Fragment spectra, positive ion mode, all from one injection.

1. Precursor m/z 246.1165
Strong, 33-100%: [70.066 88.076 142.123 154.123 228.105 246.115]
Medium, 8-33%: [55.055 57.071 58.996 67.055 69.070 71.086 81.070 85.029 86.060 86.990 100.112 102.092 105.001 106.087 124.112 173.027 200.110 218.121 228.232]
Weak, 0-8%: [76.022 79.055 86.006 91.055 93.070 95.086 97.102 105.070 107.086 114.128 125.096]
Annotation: Composition C11H20NO3S+; not identified further. Likely class: Carboxylic acids and derivatives. (p = 0.92). Observed at 154 s.
Fragment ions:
- m/z 55.055 C4H7+
- m/z 57.071 C4H9+
- m/z 58.996 C2H3S+
- m/z 67.055 C5H7+
- m/z 69.070 C5H9+
- m/z 70.066 C4H8N+
- m/z 71.086 C5H11+
- m/z 76.022 C2H6NS+
- m/z 79.055 C6H7+
- m/z 81.070 C6H9+
- m/z 85.029 C4H5O2+
- m/z 86.006 C3H4NS+
- m/z 86.060 C4H8NO+
- m/z 86.990 C3H3OS+
- m/z 88.076 C4H10NO+
- m/z 91.055 C7H7+
- m/z 93.070 C7H9+
- m/z 95.086 C7H11+
- m/z 97.102 C7H13+
- m/z 100.112 C6H14N+
- m/z 102.092 C5H12NO+
- m/z 105.001 C3H5O2S+
- m/z 105.070 C8H9+
- m/z 106.087 C4H12NO2+
- m/z 107.086 C8H11+
- m/z 114.128 C7H16N+
- m/z 124.112 C8H14N+
- m/z 125.096 C8H13O+
- m/z 142.123 C8H16NO+
- m/z 154.123 C9H16NO+ loss of C2H4O2S
- m/z 173.027 C7H9O3S+ loss of C4H11N
- m/z 200.110 C10H18NOS+ loss of CH2O2
- m/z 218.121 C10H20NO2S+ loss of CO
- m/z 228.105 C11H18NO2S+ loss of H2O
- m/z 246.115 precursor
Chance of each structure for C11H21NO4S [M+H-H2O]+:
- 0.08 CCCCCCC(O)C(=O)NC(CS)C(=O)O (in silico)
- 0.03 CCCCCC(O)CC(=O)NC(CS)C(=O)O (in silico)
- 0.89 not listed

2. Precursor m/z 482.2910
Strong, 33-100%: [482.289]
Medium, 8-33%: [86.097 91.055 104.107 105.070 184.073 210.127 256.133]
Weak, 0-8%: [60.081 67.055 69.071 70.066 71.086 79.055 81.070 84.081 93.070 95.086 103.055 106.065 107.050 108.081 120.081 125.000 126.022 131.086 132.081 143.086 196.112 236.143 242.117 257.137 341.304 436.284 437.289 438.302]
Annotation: The ion is best explained as C29H40NO5+. Observed at 159 s.
Fragment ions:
- m/z 60.081 C3H10N+
- m/z 67.055 C5H7+
- m/z 69.071 C5H9+
- m/z 70.066 C4H8N+
- m/z 71.086 C5H11+
- m/z 79.055 C6H7+
- m/z 81.070 C6H9+
- m/z 84.081 C5H10N+
- m/z 86.097 C5H12N+
- m/z 91.055 C7H7+
- m/z 93.070 C7H9+
- m/z 95.086 C7H11+
- m/z 103.055 C8H7+
- m/z 104.107 C5H14NO+
- m/z 105.070 C8H9+
- m/z 106.065 C7H8N+
- m/z 107.050 C7H7O+
- m/z 108.081 C7H10N+
- m/z 120.081 C8H10N+
- m/z 131.086 C10H11+
- m/z 132.081 C9H10N+
- m/z 143.086 C11H11+
- m/z 184.073 C9H12O4+•
- m/z 196.112 C14H14N+
- m/z 210.127 C15H16N+
- m/z 236.143 C17H18N+
- m/z 242.117 C15H16NO2+
- m/z 256.133 C16H18NO2+
- m/z 436.284 C28H38NO3+ loss of CH2O2
- m/z 438.302 C28H40NO3+ loss of CO2
- m/z 482.289 precursor

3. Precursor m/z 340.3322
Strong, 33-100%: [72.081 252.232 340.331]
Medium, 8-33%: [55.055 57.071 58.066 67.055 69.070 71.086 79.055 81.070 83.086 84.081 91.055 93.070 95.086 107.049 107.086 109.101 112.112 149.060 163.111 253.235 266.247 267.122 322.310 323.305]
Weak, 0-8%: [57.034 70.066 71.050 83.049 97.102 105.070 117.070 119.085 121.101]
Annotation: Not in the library, but it fragments like FA 19:1 amide of spermidine offset by -84.0939 = -C6H12. So [M+H]+ of C20H41N3O. The scaffold is a hypothesis. Observed at 168 s.
Fragment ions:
- m/z 55.055 C4H7+
- m/z 57.071 C4H9+
- m/z 58.066 C3H8N+
- m/z 67.055 C5H7+
- m/z 69.070 C5H9+
- m/z 70.066 C4H8N+
- m/z 71.050 C4H7O+
- m/z 71.086 C5H11+
- m/z 72.081 C4H10N+
- m/z 79.055 C6H7+
- m/z 81.070 C6H9+
- m/z 83.086 C6H11+
- m/z 84.081 C5H10N+
- m/z 93.070 C7H9+
- m/z 95.086 C7H11+
- m/z 97.102 C7H13+
- m/z 107.086 C8H11+
- m/z 109.101 C8H13+
- m/z 112.112 C7H14N+
- m/z 121.101 C9H13+
- m/z 252.232 C16H30NO+ loss of C4H12N2
- m/z 266.247 C17H32NO+ loss of C3H10N2
- m/z 323.305 C20H39N2O+ loss of NH3
- m/z 340.331 precursor

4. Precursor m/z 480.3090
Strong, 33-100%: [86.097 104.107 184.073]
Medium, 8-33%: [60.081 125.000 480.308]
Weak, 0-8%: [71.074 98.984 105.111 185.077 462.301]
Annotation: lysophosphatidylcholine; LPC 15:1; C23H46NO7P; [M+H]+. Observed at 169 s.
Fragment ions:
- m/z 60.081 C3H10N+
- m/z 86.097 C5H12N+
- m/z 98.984 H4O4P+
- m/z 104.107 C5H14NO+
- m/z 125.000 C2H6O4P+
- m/z 184.073 C5H15NO4P+
- m/z 462.301 C23H45NO6P+ loss of H2O
- m/z 480.308 precursor

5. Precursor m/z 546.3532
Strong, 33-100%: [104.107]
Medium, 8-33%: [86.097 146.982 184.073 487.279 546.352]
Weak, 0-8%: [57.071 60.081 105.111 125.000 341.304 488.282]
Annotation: Composition C26H54NNaO7P+; not identified further. Likely class: Glycerophospholipids. (p = 1.00). Observed at 187 s.
Fragment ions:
- m/z 57.071 C4H9+
- m/z 60.081 C3H10N+
- m/z 86.097 C5H12N+
- m/z 104.107 C5H14NO+
- m/z 146.982 C2H5NaO4P+
- m/z 487.279 C23H45NaO7P+ loss of C3H9N
- m/z 546.352 precursor

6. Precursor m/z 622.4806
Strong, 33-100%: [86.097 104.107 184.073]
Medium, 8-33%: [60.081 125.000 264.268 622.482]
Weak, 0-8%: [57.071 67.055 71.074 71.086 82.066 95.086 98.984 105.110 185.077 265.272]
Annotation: Composition C33H69NO7P+; not identified further. Likely class: Glycerophospholipids. (p = 0.93). Observed at 216 s.
Fragment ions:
- m/z 57.071 C4H9+
- m/z 60.081 C3H10N+
- m/z 67.055 C5H7+
- m/z 71.086 C5H11+
- m/z 82.066 C5H8N+
- m/z 86.097 C5H12N+
- m/z 95.086 C7H11+
- m/z 98.984 H4O4P+
- m/z 104.107 C5H14NO+
- m/z 125.000 C2H6O4P+
- m/z 184.073 C5H15NO4P+
- m/z 264.268 C18H34N+
- m/z 622.482 precursor

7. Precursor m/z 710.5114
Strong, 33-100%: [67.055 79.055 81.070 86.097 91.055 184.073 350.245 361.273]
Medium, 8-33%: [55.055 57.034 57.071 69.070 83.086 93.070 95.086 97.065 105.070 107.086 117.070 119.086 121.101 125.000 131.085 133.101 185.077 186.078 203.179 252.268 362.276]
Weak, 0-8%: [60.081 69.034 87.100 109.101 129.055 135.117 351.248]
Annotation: Composition C40H73NO7P+; not identified further. Likely class: Glycerophospholipids. (p = 0.96). Observed at 227 s.
Fragment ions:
- m/z 55.055 C4H7+
- m/z 57.034 C3H5O+
- m/z 57.071 C4H9+
- m/z 60.081 C3H10N+
- m/z 67.055 C5H7+
- m/z 69.034 C4H5O+
- m/z 69.070 C5H9+
- m/z 79.055 C6H7+
- m/z 81.070 C6H9+
- m/z 83.086 C6H11+
- m/z 86.097 C5H12N+
- m/z 91.055 C7H7+
- m/z 93.070 C7H9+
- m/z 95.086 C7H11+
- m/z 97.065 C6H9O+
- m/z 105.070 C8H9+
- m/z 107.086 C8H11+
- m/z 109.101 C8H13+
- m/z 117.070 C9H9+
- m/z 119.086 C9H11+
- m/z 121.101 C9H13+
- m/z 125.000 C2H6O4P+
- m/z 129.055 C6H9O3+
- m/z 131.085 C10H11+
- m/z 133.101 C10H13+
- m/z 135.117 C10H15+
- m/z 184.073 C5H15NO4P+
- m/z 203.179 C15H23+
- m/z 252.268 C17H34N+
- m/z 350.245 C17H37NO4P+
- m/z 361.273 C23H37O3+

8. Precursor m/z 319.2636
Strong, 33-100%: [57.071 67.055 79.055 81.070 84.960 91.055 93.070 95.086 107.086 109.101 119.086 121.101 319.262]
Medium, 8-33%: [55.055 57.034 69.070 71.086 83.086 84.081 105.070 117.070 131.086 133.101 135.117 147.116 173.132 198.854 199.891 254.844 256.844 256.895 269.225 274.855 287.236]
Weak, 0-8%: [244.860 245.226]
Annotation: Composition C21H35O2+; not identified further. (p = 1.00). Observed at 352 s.
Fragment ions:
- m/z 55.055 C4H7+
- m/z 57.034 C3H5O+
- m/z 57.071 C4H9+
- m/z 67.055 C5H7+
- m/z 69.070 C5H9+
- m/z 71.086 C5H11+
- m/z 79.055 C6H7+
- m/z 81.070 C6H9+
- m/z 83.086 C6H11+
- m/z 91.055 C7H7+
- m/z 93.070 C7H9+
- m/z 95.086 C7H11+
- m/z 105.070 C8H9+
- m/z 107.086 C8H11+
- m/z 109.101 C8H13+
- m/z 117.070 C9H9+
- m/z 119.086 C9H11+
- m/z 121.101 C9H13+
- m/z 131.086 C10H11+
- m/z 133.101 C10H13+
- m/z 135.117 C10H15+
- m/z 147.116 C11H15+
- m/z 173.132 C13H17+
- m/z 319.262 precursor

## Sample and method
Source: Mus musculus
Acquired on: Q Exactive Plus
Intestine segment position: C
Material: large intestine tissue
Treatment: none (uninfected)
Time: 10 days of treatment
Health: uninfected
Data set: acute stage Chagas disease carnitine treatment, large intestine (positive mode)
